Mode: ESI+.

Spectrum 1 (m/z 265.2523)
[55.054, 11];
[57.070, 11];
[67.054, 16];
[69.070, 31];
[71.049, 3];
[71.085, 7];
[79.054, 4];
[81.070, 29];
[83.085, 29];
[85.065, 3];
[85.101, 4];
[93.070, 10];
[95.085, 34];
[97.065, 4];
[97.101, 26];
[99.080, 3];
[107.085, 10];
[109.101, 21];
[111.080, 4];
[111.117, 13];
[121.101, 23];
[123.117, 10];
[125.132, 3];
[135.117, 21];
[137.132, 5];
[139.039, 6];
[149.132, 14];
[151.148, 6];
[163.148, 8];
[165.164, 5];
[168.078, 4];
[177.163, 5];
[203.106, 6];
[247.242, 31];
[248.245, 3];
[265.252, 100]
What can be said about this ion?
[M+H-H2O]+ of FA 18:1, C18H34O2; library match, given at the level the spectrum supports. Belongs to fatty acid. It comes off at 513 s.
Peak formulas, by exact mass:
265.252 precursor
247.242 C18H31+ (loss of H2O)
177.163 C13H21+ (loss of C5H12O)
165.164 C12H21+
163.148 C12H19+
151.148 C11H19+
149.132 C11H17+
137.132 C10H17+
135.117 C10H15+
125.132 C9H17+
123.117 C9H15+
121.101 C9H13+
111.117 C8H15+
111.080 C7H11O+
109.101 C8H13+
107.085 C8H11+
99.080 C6H11O+
97.101 C7H13+
97.065 C6H9O+
95.085 C7H11+
93.070 C7H9+
85.101 C6H13+
85.065 C5H9O+
83.085 C6H11+
81.070 C6H9+
79.054 C6H7+
71.085 C5H11+
71.049 C4H7O+
69.070 C5H9+
67.054 C5H7+
57.070 C4H9+
55.054 C4H7+

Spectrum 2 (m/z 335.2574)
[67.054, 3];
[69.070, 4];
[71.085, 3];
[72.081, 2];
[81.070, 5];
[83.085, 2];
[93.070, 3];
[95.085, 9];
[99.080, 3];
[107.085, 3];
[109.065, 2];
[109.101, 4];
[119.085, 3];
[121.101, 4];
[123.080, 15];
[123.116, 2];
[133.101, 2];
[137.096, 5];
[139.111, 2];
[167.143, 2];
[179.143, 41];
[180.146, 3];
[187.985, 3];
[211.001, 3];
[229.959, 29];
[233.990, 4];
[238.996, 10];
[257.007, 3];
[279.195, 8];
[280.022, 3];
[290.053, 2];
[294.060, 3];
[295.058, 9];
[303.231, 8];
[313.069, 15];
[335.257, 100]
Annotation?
Composition C21H35O3+; not identified further. This ion alone may not settle the call. It comes off at 513 s.
Peak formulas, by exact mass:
335.257 precursor
303.231 C20H31O2+ (loss of CH4O)
279.195 C17H27O3+ (loss of C4H8)
179.143 C12H19O+
167.143 C11H19O+
139.111 C9H15O+
137.096 C9H13O+
133.101 C10H13+
123.116 C9H15+
123.080 C8H11O+
121.101 C9H13+
119.085 C9H11+
109.101 C8H13+
109.065 C7H9O+
107.085 C8H11+
99.080 C6H11O+
95.085 C7H11+
93.070 C7H9+
83.085 C6H11+
81.070 C6H9+
71.085 C5H11+
69.070 C5H9+
67.054 C5H7+

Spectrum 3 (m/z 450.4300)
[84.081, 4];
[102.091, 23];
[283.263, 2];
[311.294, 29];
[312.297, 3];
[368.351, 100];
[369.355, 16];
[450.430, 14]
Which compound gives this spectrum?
Composition C29H56NO2+; not identified further. It comes off at 514 s.
Peak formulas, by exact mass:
450.430 precursor
368.351 C23H46NO2+ (loss of C6H10)
311.294 C20H39O2+
102.091 C5H12NO+
84.081 C5H10N+

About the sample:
Species: Alternaria
Acquired on: Q Exactive
Method: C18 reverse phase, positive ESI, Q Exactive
Time: 3 weeks
Extract: ethyl acetate
Material: fungal culture extract
Study: Chemical and Genetic Fungal Diversity
Tags: LCMS, ALTERNARIA
